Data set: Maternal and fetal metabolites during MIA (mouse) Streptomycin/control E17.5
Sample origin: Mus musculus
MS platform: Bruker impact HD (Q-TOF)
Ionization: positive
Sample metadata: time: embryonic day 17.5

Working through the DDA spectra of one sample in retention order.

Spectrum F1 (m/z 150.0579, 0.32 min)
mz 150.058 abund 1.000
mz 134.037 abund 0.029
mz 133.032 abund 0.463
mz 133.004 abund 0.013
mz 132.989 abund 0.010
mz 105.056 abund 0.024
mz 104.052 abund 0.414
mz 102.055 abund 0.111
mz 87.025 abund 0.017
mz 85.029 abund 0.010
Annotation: Best structure, with high confidence: Methionine, CSCCC(N)C(=O)O (C5H11NO2S, [M+H]+). Likely class: Carboxylic acids and derivatives. Confidence 0.91.
Candidates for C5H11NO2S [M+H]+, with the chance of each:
  Methionine, CSCCC(N)C(=O)O (91%)
  other (9%)
Assigned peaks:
  150.058: C5H12NO2S+ precursor
  133.032: C5H9O2S+ (loss of NH3)
  104.052: C4H10NS+ (loss of CH2O2)
  102.055: C4H8NO2+ (loss of CH4S)

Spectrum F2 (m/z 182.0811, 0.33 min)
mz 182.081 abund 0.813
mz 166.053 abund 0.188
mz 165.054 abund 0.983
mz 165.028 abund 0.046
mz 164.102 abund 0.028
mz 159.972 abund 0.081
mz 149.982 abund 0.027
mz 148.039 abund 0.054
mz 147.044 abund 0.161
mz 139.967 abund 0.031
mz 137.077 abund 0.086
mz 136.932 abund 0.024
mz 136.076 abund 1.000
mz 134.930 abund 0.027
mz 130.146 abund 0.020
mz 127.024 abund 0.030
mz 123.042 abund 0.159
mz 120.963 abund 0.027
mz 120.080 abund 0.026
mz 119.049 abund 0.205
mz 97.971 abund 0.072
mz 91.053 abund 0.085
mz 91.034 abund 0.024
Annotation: [M+H]+, C9H11NO3, c1cc(O)ccc1CC(N)C(=O)O, Tyrosine [level 2].
Assigned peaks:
  182.081: C9H12NO3+ precursor
  165.054: C9H9O3+ (loss of NH3)
  147.044: C9H7O2+ (loss of H2O + NH3)
  136.076: C8H10NO+ (loss of CH2O2)
  119.049: C8H7O+ (loss of CH5NO2)
  91.053: C7H7+ (loss of C2H5NO3)

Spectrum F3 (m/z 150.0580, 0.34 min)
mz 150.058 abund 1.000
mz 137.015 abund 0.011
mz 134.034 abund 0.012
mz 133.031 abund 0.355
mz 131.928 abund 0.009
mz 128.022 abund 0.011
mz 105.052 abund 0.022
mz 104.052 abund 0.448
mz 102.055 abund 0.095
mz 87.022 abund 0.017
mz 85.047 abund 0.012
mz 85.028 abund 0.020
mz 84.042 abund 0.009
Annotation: Best structure, with high confidence: Methionine, CSCCC(N)C(=O)O (C5H11NO2S, [M+H]+). Likely class: Carboxylic acids and derivatives. Confidence 0.91.
Candidates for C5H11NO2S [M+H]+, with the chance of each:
  Methionine, CSCCC(N)C(=O)O (91%)
  other (9%)
Assigned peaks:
  150.058: C5H12NO2S+ precursor
  133.031: C5H9O2S+ (loss of NH3)
  104.052: C4H10NS+ (loss of CH2O2)
  102.055: C4H8NO2+ (loss of CH4S)
  85.028: C4H5O2+ (loss of CH7NS)

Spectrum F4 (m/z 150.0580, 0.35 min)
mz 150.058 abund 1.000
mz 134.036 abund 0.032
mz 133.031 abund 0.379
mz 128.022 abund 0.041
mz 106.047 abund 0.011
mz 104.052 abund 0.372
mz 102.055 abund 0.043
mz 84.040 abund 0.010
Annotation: Best structure, with high confidence: Methionine, CSCCC(N)C(=O)O (C5H11NO2S, [M+H]+). Likely class: Carboxylic acids and derivatives. Confidence 0.91.
Candidates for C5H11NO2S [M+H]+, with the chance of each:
  Methionine, CSCCC(N)C(=O)O (91%)
  other (9%)
Assigned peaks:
  150.058: C5H12NO2S+ precursor
  133.031: C5H9O2S+ (loss of NH3)
  104.052: C4H10NS+ (loss of CH2O2)
  102.055: C4H8NO2+ (loss of CH4S)

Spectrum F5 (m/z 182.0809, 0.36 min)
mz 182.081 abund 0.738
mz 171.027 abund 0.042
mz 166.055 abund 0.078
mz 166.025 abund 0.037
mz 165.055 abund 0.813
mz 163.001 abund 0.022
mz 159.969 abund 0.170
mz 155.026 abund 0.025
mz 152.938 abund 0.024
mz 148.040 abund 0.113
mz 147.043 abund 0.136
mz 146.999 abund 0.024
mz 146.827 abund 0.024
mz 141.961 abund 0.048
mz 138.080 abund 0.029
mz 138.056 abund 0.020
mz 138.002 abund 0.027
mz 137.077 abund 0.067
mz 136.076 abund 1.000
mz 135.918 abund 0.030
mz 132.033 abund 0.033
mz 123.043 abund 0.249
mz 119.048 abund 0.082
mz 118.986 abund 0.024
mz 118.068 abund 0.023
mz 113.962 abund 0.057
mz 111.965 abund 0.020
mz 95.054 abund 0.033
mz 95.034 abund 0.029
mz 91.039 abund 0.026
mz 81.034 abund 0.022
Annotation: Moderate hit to Tyrosine, NC(Cc1ccc(O)cc1)C(=O)O; C9H11NO3 as [M+H]+. The formula is firmer than the structure. Compound class: Organic acids and derivatives / Carboxylic acids and derivatives.
Assigned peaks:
  182.081: C9H12NO3+ precursor
  165.055: C9H9O3+ (loss of NH3)
  147.043: C9H7O2+ (loss of H2O + NH3)
  136.076: C8H10NO+ (loss of CH2O2)
  123.043: C7H7O2+ (loss of C2H5NO)
  119.048: C8H7O+ (loss of CH5NO2)

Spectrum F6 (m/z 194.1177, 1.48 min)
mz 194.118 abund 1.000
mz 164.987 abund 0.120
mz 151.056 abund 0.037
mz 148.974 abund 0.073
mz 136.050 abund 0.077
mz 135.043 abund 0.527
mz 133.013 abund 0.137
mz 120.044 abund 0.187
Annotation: C11H16NO2+; most likely C11H15NO2 as [M+H]+. No structure assigned. Confidence 0.94.
Candidates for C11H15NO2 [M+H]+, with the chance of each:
  CC(N)CCc1ccc2cc1OCO2 (9%)
  1,3-Benzodioxolylbutanamine, CCC(N)Cc1ccc2c(c1)OCO2 (4%)
  other (87%)
Assigned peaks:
  194.118: C11H16NO2+ precursor
  135.043: C8H7O2+ (loss of C3H9N)
  120.044: C7H6NO+ (loss of C4H10O)

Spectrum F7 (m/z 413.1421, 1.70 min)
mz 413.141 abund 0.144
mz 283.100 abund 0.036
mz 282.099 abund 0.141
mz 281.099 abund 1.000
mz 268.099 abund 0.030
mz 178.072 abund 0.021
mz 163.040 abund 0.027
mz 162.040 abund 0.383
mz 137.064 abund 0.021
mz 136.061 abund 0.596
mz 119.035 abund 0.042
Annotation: Formula C15H20N6O8, ion [M+H]+. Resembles N6-Threonylcarbamoyladenosine (C(O)C1OC(n2cnc3c(NC(=O)NC(C(=O)O)C(C)O)ncnc32)C(O)C1O) but not peak for peak; possibly an isomer. Belongs to Nucleosides, nucleotides, and analogues / Purine nucleosides.
Assigned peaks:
  413.141: C15H21N6O8+ precursor
  283.100: C6H15N6O7+
  282.099: C14H12N5O2+
  281.099: C10H13N6O4+
  136.061: C5H6N5+

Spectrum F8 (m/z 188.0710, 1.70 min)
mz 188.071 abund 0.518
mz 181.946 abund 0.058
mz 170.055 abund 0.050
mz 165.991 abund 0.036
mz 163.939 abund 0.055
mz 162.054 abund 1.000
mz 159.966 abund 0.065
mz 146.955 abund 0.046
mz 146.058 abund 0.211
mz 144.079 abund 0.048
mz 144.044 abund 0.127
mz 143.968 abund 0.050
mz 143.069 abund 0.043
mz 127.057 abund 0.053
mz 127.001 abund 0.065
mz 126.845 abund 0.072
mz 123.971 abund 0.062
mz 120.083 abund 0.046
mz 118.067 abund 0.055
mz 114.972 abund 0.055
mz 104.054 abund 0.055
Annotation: The ion is C11H10NO2+. Confidence 0.97.
Assigned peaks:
  188.071: C11H10NO2+ precursor
  162.054: C9H8NO2+ (loss of C2H2)
  144.044: C9H6NO+ (loss of C2H4O)

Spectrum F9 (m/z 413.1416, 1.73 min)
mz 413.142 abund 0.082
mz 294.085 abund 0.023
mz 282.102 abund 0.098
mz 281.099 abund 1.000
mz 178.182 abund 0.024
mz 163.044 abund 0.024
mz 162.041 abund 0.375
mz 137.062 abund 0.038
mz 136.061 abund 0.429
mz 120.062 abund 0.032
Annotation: Tentative: N6-Threonylcarbamoyladenosine (C15H20N6O8, [M+H]+), CC(O)C(NC(=O)Nc1ncnc2c1ncn2C1OC(CO)C(O)C1O)C(=O)O, or a close isomer. Compound class: Purine nucleosides.
Assigned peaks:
  413.142: C15H21N6O8+ precursor
  281.099: C10H13N6O4+
  162.041: C6H4N5O+

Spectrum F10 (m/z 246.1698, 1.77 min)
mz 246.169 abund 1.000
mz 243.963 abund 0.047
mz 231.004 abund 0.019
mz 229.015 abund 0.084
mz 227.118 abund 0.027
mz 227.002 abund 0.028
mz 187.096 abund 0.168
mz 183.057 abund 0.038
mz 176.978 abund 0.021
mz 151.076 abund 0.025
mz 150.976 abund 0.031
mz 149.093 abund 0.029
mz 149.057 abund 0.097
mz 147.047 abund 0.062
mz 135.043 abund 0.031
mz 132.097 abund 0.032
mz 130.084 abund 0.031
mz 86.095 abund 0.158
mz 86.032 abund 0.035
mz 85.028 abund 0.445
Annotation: The ion is C12H24NO4+. Confidence 0.95.
Assigned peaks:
  246.169: C12H24NO4+ precursor
  187.096: C9H15O4+ (loss of C3H9N)
  135.043: C8H7O2+
  85.028: C4H5O2+

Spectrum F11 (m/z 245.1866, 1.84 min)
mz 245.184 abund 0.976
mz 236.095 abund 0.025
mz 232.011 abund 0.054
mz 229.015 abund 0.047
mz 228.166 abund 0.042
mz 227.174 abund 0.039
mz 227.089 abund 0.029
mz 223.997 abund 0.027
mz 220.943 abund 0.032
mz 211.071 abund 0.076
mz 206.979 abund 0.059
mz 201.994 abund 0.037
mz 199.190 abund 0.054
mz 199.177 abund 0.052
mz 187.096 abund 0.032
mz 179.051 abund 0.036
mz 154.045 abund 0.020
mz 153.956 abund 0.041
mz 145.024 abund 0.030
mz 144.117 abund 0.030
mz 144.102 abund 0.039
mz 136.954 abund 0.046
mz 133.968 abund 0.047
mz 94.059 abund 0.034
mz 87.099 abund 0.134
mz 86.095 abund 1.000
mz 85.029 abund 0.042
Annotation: C12H25N2O3+; most likely C12H24N2O3 as [M+H]+. No structure assigned. Likely class: Carboxylic acids and derivatives. Confidence 0.96.
Candidates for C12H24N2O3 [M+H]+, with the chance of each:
  Leucylleucine, CC(C)CC(N)C(=O)NC(CC(C)C)C(=O)O (10%)
  H-Leu-Ile-OH, CCC(C)C(NC(=O)C(N)CC(C)C)C(=O)O (7%)
  H-Ile-Leu-OH, CCC(C)C(N)C(=O)NC(CC(C)C)C(=O)O (4%)
  Isoleucylisoleucine, CCC(C)C(N)C(=O)NC(C(=O)O)C(C)CC (4%)
  other (75%)
Assigned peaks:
  245.184: C12H25N2O3+ precursor
  86.095: C5H12N+
  85.029: C4H5O2+

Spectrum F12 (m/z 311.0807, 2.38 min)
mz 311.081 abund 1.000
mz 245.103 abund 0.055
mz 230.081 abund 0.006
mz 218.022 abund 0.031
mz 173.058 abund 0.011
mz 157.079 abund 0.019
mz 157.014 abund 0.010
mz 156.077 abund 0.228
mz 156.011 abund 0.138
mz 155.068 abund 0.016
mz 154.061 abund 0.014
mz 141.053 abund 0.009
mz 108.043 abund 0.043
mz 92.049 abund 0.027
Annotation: C12H14N4O4S, seen as [M+H]+. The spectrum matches Sulfadimethoxine, COc1cc(NS(=O)(=O)c2ccc(N)cc2)nc(OC)n1 (MSI level 2). Could also be Sulfadoxine (COc1ncnc(NS(=O)(=O)c2ccc(N)cc2)c1OC).
Assigned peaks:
  311.081: C12H15N4O4S+ precursor
  245.103: C12H13N4O2+ (loss of H2O2S)
  218.022: C6H8N3O4S+ (loss of C6H7N)
  156.077: C6H10N3O2+
  156.011: C6H6NO2S+
  154.061: C6H8N3O2+
  108.043: C6H6NO+
  92.049: C6H6N+
